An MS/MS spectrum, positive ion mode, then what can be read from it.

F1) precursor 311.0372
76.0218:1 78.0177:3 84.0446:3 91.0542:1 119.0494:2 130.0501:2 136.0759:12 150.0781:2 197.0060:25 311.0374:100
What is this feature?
The ion is C11H12NaO9+. This ion alone may not settle the call. Confidence 0.94. Eluted at 128 s.
Annotated peaks: 91.0542: C7H7+; 119.0494: C8H7O+; 197.0060: C6H6NaO6+; 311.0374: precursor

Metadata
Species: Solanum lycopersicum
MS platform: Q Exactive
Preparation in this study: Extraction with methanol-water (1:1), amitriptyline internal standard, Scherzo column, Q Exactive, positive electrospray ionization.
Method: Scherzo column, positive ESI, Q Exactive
Extract: methanol-water (1:1)
Material: Core
Project: Tomato Endophyte Positive Mode
